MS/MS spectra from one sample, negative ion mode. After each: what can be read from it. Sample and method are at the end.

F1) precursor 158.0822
61.9884 13
74.0249 14 C2H4NO2- (loss of C5H8O)
103.9305 5
114.0926 21 C6H12NO- (loss of CO2)
116.9284 9
158.0822 100 C7H12NO3- precursor
Result: Ion formula C7H12NO3-; adduct and structure open. Likely class: Carboxylic acids and derivatives. (p = 1.00). RT 102 s. CE 40.

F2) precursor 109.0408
66.0099 34
67.0301 44 C3H3N2- (loss of C2H2O)
81.0457 40 C4H5N2- (loss of CO)
104.1186 34
109.0409 100 C5H5N2O- precursor
Result: Ion C5H5N2O-, likely [M-H]- of C5H6N2O; structure open. (p = 0.91). RT 54 s. CE 40.
Candidates for C5H6N2O [M-H]-, with the chance of each: 1-Acetylimidazole, CC(=O)n1ccnc1, p=0.37 | Imidazole-4-acetaldehyde, O=CCc1c[nH]cn1, p=0.03 | something else, p=0.60

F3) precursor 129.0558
59.0142 15 C2H3O2- (loss of C4H6O)
85.0294 100 C4H5O2- (loss of C2H4O)
85.0661 12 C5H9O- (loss of CO2)
129.0561 81 C6H9O3- precursor
Result: Ion formula C6H9O3-; adduct and structure open. (p = 1.00). RT 103 s. CE 30.

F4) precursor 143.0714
57.0349 36 C3H5O- (loss of C4H6O2)
59.0139 100 C2H3O2- (loss of C5H8O)
61.0182 55
61.9886 49
71.0503 22 C4H7O- (loss of C3H4O2)
83.0505 41 C5H7O- (loss of C2H4O2)
99.9259 24
99.9969 17
125.0614 37 C7H9O2- (loss of H2O)
143.0717 78 C7H11O3- precursor
Result: Ion formula C7H11O3-; adduct and structure open. (p = 1.00). RT 86 s. CE 40.

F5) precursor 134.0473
107.0236 3
107.0368 1 C4H3N4- (loss of HCN)
118.0434 1
129.8354 1
134.0472 100 C5H4N5- precursor
Result: Ion formula C5H4N5-; adduct and structure open. (p = 1.00). RT 124 s. CE 10.

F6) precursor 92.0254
50.0037 12 C3N- (loss of CH2N2)
65.0145 50 C3HN2- (loss of HCN)
66.0099 20
68.0470 5
92.0254 100 C4H2N3- precursor
Result: Ion C4H2N3-, likely [M-H]- of C4H3N3; structure open. (p = 0.95). RT 33 s. CE 40.

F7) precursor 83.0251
50.9472 1
57.9203 1
68.0017 5 C2N2O-•
83.0251 100 C3H3N2O- precursor
Result: Ion C3H3N2O-, likely [M-H]- of C3H4N2O; structure open. (p = 0.92). RT 90 s. CE 40.

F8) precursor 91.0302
50.0036 31 C3N- (loss of C2H3N)
61.0319 6
64.0193 6 C4H2N- (loss of HCN)
91.0301 100 C5H3N2- precursor
Result: Ion C5H3N2-, likely [M-H]- of C5H4N2; structure open. (p = 0.94). RT 66 s. CE 40.
Candidates for C5H4N2 [M-H]-, with the chance of each: Pyrrole-2-carbonitrile, N#Cc1ccc[nH]1, p=0.40 | 1H-pyrrole-3-carbonitrile, N#Cc1cc[nH]c1, p=0.07 | something else, p=0.53

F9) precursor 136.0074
66.0097 3
79.9574 37
80.9652 100 HO3S- (loss of C3H5N)
93.0208 8
136.0071 47 C3H6NO3S- precursor
Result: Ion C3H6NO3S-, likely [M-H]- of C3H7NO3S; structure open. (p = 0.99). RT 111 s. CE 40.
Candidates for C3H7NO3S [M-H]-, with the chance of each: 3-iminopropane-1-sulfonic acid, N=CCCS(=O)(=O)O, p=0.23 | (ethenylamino)methanesulfonic acid, C=CNCS(=O)(=O)O, p=0.21 | 1-aminoprop-2-ene-1-sulfonic acid, C=CC(N)S(=O)(=O)O, p=0.06 | something else, p=0.50

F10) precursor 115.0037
71.0140 68 C3H3O2- (loss of CO2)
71.0503 30
115.0039 100 C4H3O4- precursor
Result: Ion formula C4H3O4-; adduct and structure open. (p = 1.00). RT 45 s. CE 10.

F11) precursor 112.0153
68.0015 86 C2N2O-•
68.9958 30
69.0094 21 C2HN2O- (loss of HNCO)
112.0156 100 C3H2N3O2- precursor
Result: Ion C3H2N3O2-, likely [M-H]- of C3H3N3O2; structure open. (p = 0.99). RT 91 s. CE 40.

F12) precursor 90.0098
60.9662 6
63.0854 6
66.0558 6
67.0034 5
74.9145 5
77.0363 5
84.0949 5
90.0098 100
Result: Unassigned. RT 62 s. CE 40.

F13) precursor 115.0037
71.0138 100 C3H3O2- (loss of CO2)
71.0502 15
115.0038 64 C4H3O4- precursor
Result: Ion formula C4H3O4-; adduct and structure open. (p = 1.00). RT 88 s. CE 10.

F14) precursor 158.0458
57.0348 10 C3H5O-
61.9886 14
62.9065 7
65.0155 7
84.0456 100 C4H6NO- (loss of C2H2O3)
114.9343 10
131.0242 7
Result: Ion formula C6H8NO4-; adduct and structure open. (p = 1.00). RT 122 s. CE 40.

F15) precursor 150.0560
92.0507 2
107.0378 9 C6H5NO-•
110.0611 4
121.0534 16 C7H7NO-•
122.0612 52 C7H8NO- (loss of CO)
135.0327 5
148.0405 1
150.0561 100 C8H8NO2- precursor
Result: Ion C8H8NO2-, likely [M-H]- of C8H9NO2; structure open. (p = 0.95). RT 57 s. CE 40.

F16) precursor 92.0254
65.0145 72 C3HN2- (loss of HCN)
66.0098 22
84.8680 6
92.0255 100 C4H2N3- precursor
Result: Ion C4H2N3-, likely [M-H]- of C4H3N3; structure open. (p = 0.94). RT 79 s. CE 40.

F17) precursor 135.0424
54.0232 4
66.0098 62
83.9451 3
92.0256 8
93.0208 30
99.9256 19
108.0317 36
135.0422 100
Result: Ion C4H3N6-, likely [M-H]- of C4H4N6; structure open. (p = 0.97). RT 45 s. CE 40.

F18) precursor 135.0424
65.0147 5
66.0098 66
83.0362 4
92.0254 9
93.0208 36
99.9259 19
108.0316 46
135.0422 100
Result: Ion C4H3N6-, likely [M-H]- of C4H4N6; structure open. (p = 0.97). RT 97 s. CE 40.

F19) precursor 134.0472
64.9331 5
66.0098 100
92.0259 14 C4H2N3- (loss of CH2N2)
93.0207 49
93.0347 7
99.9259 17
106.0422 11
107.0504 39
108.0316 58
120.0215 6
129.9764 6
Result: Ion formula C5H4N5-; adduct and structure open. (p = 1.00). RT 28 s. CE 40.

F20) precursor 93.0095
64.0067 8
65.0146 100 C3HN2- (loss of CO)
65.9984 10 C3NO- (loss of HCN)
66.0098 37
72.0169 4
Result: Ion C4HN2O-, likely [M-H]- of C4H2N2O; structure open. (p = 0.97). RT 69 s. CE 40.
Candidates for C4H2N2O [M-H]-, with the chance of each: 2-(hydroxymethylidene)propanedinitrile, N#CC(C#N)=CO, p=0.23 | something else, p=0.77

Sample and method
Mass spectrometer: Thermo Orbitrap Exploris 120
Run type: pooled QC
Run details: material: Tumor cells; chromatography: HILIC; Atlantis Premier BEH Z-HILIC Column (2.1 × 100 mm, 1.7 μm)
Title: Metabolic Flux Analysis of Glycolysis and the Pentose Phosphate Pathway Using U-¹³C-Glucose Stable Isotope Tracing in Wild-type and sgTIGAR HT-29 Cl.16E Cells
